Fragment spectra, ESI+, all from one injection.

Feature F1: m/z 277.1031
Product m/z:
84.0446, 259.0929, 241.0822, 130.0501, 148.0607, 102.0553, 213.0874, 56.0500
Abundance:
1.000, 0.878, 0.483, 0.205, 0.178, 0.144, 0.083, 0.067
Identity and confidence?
C10H17N2O7+; most likely C10H16N2O7 as [M+H]+. No structure assigned. RT = 1.5 min.
Candidates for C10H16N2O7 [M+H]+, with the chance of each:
  19% Glu-glu, NC(CCC(=O)O)C(=O)NC(CCC(=O)O)C(=O)O
  4% .gamma.-Glutamyl-L-glutamic Acid, NC(CCC(=O)NC(CCC(=O)O)C(=O)O)C(=O)O
  77% other
Peak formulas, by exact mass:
  56.0500 = C3H6N+
  84.0446 = C4H6NO+ loss of C6H11NO6
  102.0553 = C4H8NO2+ loss of C6H9NO5
  130.0501 = C5H8NO3+ loss of C5H9NO4
  148.0607 = C5H10NO4+ loss of C5H7NO3
  213.0874 = C9H13N2O4+ loss of CH2O2 + H2O
  241.0822 = C10H13N2O5+ loss of 2 H2O
  259.0929 = C10H15N2O6+ loss of H2O

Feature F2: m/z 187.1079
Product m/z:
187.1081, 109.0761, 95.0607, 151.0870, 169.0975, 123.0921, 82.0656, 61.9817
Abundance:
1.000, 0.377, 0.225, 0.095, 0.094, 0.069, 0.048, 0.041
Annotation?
C8H15N2O3+; most likely C8H14N2O3 as [M+H]+. No structure assigned. RT = 1.5 min.
Peak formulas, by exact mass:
  82.0656 = C5H8N+ loss of C3H7NO3
  95.0607 = C5H7N2+ loss of C3H8O3
  109.0761 = C6H9N2+ loss of C2H6O3
  123.0921 = C7H11N2+ loss of CH2O2 + H2O
  151.0870 = C8H11N2O+ loss of 2 H2O
  169.0975 = C8H13N2O2+ loss of H2O
  187.1081 = precursor

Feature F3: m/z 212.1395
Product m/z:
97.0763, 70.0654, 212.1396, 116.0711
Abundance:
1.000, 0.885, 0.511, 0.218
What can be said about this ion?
C10H18N3O2+; most likely C10H17N3O2 as [M+H]+. No structure assigned. Likely class: Carboxylic acids and derivatives. RT = 1.5 min.
Peak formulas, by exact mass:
  70.0654 = C4H8N+ loss of C6H10N2O2
  97.0763 = C5H9N2+ loss of C5H9NO2
  116.0711 = C5H10NO2+ loss of C5H8N2
  212.1396 = precursor

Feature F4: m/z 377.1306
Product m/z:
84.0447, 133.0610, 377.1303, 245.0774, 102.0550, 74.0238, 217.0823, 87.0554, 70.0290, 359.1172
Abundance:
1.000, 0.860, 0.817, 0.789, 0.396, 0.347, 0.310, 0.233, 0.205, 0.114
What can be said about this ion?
C13H21N4O9+; most likely C13H20N4O9 as [M+H]+. No structure assigned. RT = 1.5 min.
Candidates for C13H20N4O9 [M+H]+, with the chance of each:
  46% Asp-Glu-Asn, NC(=O)CC(NC(=O)C(CCC(=O)O)NC(=O)C(N)CC(=O)O)C(=O)O
  3% Glu-Asp-Asn, NC(=O)CC(NC(=O)C(CC(=O)O)NC(=O)C(N)CCC(=O)O)C(=O)O
  51% other
Peak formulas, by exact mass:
  70.0290 = C3H4NO+
  74.0238 = C2H4NO2+
  84.0447 = C4H6NO+
  87.0554 = C3H7N2O+
  102.0550 = C4H8NO2+
  133.0610 = C4H9N2O3+
  217.0823 = C8H13N2O5+ loss of C5H8N2O4
  245.0774 = C9H13N2O6+ loss of C4H8N2O3
  377.1303 = precursor

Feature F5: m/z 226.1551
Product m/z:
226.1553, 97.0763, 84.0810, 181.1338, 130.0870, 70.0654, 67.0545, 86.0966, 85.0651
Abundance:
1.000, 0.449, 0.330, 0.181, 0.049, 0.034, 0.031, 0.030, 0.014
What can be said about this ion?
Composition C11H20N3O2+; not identified further. Likely class: Carboxylic acids and derivatives. RT = 1.5 min.
Peak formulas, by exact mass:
  67.0545 = C5H7+ loss of C6H13N3O2
  70.0654 = C4H8N+ loss of C7H12N2O2
  84.0810 = C5H10N+ loss of C6H10N2O2
  86.0966 = C5H12N+ loss of C6H8N2O2
  97.0763 = C5H9N2+ loss of C6H11NO2
  130.0870 = C6H12NO2+ loss of C5H8N2
  181.1338 = C10H17N2O+ loss of CH3NO
  226.1553 = precursor

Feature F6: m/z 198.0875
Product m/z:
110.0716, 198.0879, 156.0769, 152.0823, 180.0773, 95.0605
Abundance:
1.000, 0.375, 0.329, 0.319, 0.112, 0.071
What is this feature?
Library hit: N-Acetylhistidine; C8H11N3O3; [M+H]+; CC(=O)NC(Cc1cnc[nH]1)C(=O)O. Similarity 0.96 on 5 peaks. RT = 1.5 min.
Peak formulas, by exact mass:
  95.0605 = C5H7N2+ loss of C3H5NO3
  110.0716 = C5H8N3+ histidine immonium
  152.0823 = C7H10N3O+ loss of CH2O2
  156.0769 = C6H10N3O2+ loss of C2H2O
  180.0773 = C8H10N3O2+ loss of H2O
  198.0879 = precursor

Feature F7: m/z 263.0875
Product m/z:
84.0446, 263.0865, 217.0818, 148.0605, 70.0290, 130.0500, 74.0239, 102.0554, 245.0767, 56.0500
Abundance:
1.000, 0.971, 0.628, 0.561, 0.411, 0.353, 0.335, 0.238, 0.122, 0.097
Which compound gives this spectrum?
C9H15N2O7+; most likely C9H14N2O7 as [M+H]+. No structure assigned. RT = 1.5 min.
Candidates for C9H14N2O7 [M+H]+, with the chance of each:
  28% beta-Asp-Glu, NC(CC(=O)NC(CCC(=O)O)C(=O)O)C(=O)O
  4% Asp-Glu, NC(CC(=O)O)C(=O)NC(CCC(=O)O)C(=O)O
  68% other
Peak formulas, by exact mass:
  56.0500 = C3H6N+
  70.0290 = C3H4NO+ loss of C6H11NO6
  74.0239 = C2H4NO2+ loss of C7H11NO5
  84.0446 = C4H6NO+ loss of C5H9NO6
  102.0554 = C4H8NO2+ loss of C5H7NO5
  130.0500 = C5H8NO3+ loss of C4H7NO4
  148.0605 = C5H10NO4+ loss of C4H5NO3
  217.0818 = C8H13N2O5+ loss of CH2O2
  245.0767 = C9H13N2O6+ loss of H2O
  263.0865 = precursor

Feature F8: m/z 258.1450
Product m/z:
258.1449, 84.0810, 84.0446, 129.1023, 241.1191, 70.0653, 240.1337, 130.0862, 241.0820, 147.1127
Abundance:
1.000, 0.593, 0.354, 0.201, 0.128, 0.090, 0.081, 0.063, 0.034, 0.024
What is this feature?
Composition C11H20N3O4+; not identified further. RT = 1.5 min.
Peak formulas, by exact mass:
  70.0653 = C4H8N+ loss of C7H12N2O4
  84.0446 = C4H6NO+ loss of C7H14N2O3
  84.0810 = C5H10N+ loss of C6H10N2O4
  129.1023 = C6H13N2O+ loss of C5H7NO3
  130.0862 = C6H12NO2+ loss of C5H8N2O2
  147.1127 = C6H15N2O2+ loss of C5H5NO2
  241.1191 = C11H17N2O4+ loss of NH3
  258.1449 = precursor

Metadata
Organism: Camellia sinensis
Mass spectrometer: Thermo Q-Exactive Focus
Study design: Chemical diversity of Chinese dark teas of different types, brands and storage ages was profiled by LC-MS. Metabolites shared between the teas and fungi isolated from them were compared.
Run details: material: dark tea leaves
Data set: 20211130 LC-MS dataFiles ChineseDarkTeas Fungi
